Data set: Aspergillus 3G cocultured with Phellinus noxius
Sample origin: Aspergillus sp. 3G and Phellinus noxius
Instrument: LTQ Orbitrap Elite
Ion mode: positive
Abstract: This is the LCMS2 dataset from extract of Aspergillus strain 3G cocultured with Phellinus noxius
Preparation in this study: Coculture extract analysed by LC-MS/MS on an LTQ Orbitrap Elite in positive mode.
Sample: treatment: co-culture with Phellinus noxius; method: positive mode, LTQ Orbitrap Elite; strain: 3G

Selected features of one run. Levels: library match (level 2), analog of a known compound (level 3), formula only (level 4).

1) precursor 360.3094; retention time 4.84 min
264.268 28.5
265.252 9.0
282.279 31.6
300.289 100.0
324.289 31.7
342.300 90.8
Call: C20H41NO4, [M+H]+: Cer 20:0;O3 or an isomer (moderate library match).
Peaks:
m/z 264.268 C18H34N+ (loss of C2H8O4)
m/z 265.252 C18H33O+ (loss of C2H9NO3)
m/z 282.279 C18H36NO+ (loss of C2H6O3)
m/z 300.289 C18H38NO2+ (loss of C2H4O2)
m/z 324.289 C20H38NO2+ (loss of 2 H2O)
m/z 342.300 C20H40NO3+ (loss of H2O)

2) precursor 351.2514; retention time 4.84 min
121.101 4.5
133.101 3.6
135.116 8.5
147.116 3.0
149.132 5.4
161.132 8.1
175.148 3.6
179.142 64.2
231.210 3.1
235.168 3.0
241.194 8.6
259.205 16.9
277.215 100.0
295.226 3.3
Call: Level 3: related to FA 18:3;O, with +C3H4O (+56.0262 Da). 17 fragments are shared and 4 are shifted. That gives C21H34O4 ([M+H]+). Treat the relationship as a lead only.
Peaks:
m/z 121.101 C9H13+
m/z 133.101 C10H13+
m/z 135.116 C10H15+
m/z 147.116 C11H15+
m/z 149.132 C11H17+
m/z 161.132 C12H17+ (loss of C9H18O4)
m/z 179.142 C12H19O+ (loss of C9H16O3)
m/z 235.168 C15H23O2+ (loss of C6H12O2)
m/z 241.194 C18H25+ (loss of C3H10O4)
m/z 259.205 C18H27O+ (loss of C3H8O3)
m/z 277.215 C18H29O2+ (loss of C3H6O2)
m/z 295.226 C18H31O3+ (loss of C3H4O)

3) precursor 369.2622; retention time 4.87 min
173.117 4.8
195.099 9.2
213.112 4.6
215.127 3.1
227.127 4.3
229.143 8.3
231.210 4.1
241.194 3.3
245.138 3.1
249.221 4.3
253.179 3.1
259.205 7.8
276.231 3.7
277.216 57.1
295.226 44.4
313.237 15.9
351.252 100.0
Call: C21H37O5+; most likely C21H36O5 as [M+H]+. No structure assigned.
Peaks:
m/z 173.117 C9H17O3+ (loss of C12H20O2)
m/z 213.112 C11H17O4+ (loss of C10H20O)
m/z 227.127 C12H19O4+ (loss of C9H18O)
m/z 229.143 C12H21O4+ (loss of C9H16O)
m/z 231.210 C17H27+ (loss of C4H10O5)
m/z 249.221 C17H29O+ (loss of C4H8O4)
m/z 259.205 C18H27O+ (loss of C3H10O4)
m/z 277.216 C18H29O2+ (loss of C3H8O3)
m/z 295.226 C18H31O3+ (loss of C3H6O2)
m/z 313.237 C18H33O4+ (loss of C3H4O)
m/z 351.252 C21H35O4+ (loss of H2O)

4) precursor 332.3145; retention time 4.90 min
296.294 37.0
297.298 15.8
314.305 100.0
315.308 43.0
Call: C19H42NO3+; most likely C19H41NO3 as [M+H]+. No structure assigned.
Peaks:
m/z 296.294 C19H38NO+ (loss of 2 H2O)
m/z 314.305 C19H40NO2+ (loss of H2O)

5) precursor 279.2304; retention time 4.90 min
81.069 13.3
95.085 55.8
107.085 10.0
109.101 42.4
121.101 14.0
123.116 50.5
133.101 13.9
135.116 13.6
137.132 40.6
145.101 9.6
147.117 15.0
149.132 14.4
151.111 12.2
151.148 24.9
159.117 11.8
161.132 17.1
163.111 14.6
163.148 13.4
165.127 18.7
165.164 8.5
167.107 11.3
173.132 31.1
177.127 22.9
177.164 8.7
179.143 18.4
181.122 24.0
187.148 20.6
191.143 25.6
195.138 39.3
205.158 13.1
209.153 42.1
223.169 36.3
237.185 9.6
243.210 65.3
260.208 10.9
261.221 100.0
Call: The ion is C18H31O2+.
Peaks:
m/z 81.069 C6H9+ (loss of C12H22O2)
m/z 95.085 C7H11+ (loss of C11H20O2)
m/z 107.085 C8H11+ (loss of C10H20O2)
m/z 109.101 C8H13+ (loss of C10H18O2)
m/z 121.101 C9H13+ (loss of C9H18O2)
m/z 123.116 C9H15+ (loss of C9H16O2)
m/z 133.101 C10H13+ (loss of C8H18O2)
m/z 135.116 C10H15+ (loss of C8H16O2)
m/z 137.132 C10H17+ (loss of C8H14O2)
m/z 145.101 C11H13+ (loss of C7H18O2)
m/z 147.117 C11H15+ (loss of C7H16O2)
m/z 149.132 C11H17+ (loss of C7H14O2)
m/z 151.111 C10H15O+ (loss of C8H16O)
m/z 151.148 C11H19+ (loss of C7H12O2)
m/z 161.132 C12H17+ (loss of C6H14O2)
m/z 163.111 C11H15O+ (loss of C7H16O)
m/z 163.148 C12H19+ (loss of C6H12O2)
m/z 165.127 C11H17O+ (loss of C7H14O)
m/z 165.164 C12H21+ (loss of C6H10O2)
m/z 167.107 C10H15O2+ (loss of C8H16)
m/z 177.127 C12H17O+ (loss of C6H14O)
m/z 177.164 C13H21+ (loss of C5H10O2)
m/z 179.143 C12H19O+ (loss of C6H12O)
m/z 181.122 C11H17O2+ (loss of C7H14)
m/z 191.143 C13H19O+ (loss of C5H12O)
m/z 195.138 C12H19O2+ (loss of C6H12)
m/z 205.158 C14H21O+ (loss of C4H10O)
m/z 209.153 C13H21O2+ (loss of C5H10)
m/z 223.169 C14H23O2+ (loss of C4H8)
m/z 237.185 C15H25O2+ (loss of C3H6)
m/z 243.210 C18H27+ (loss of 2 H2O)
m/z 261.221 C18H29O+ (loss of H2O)
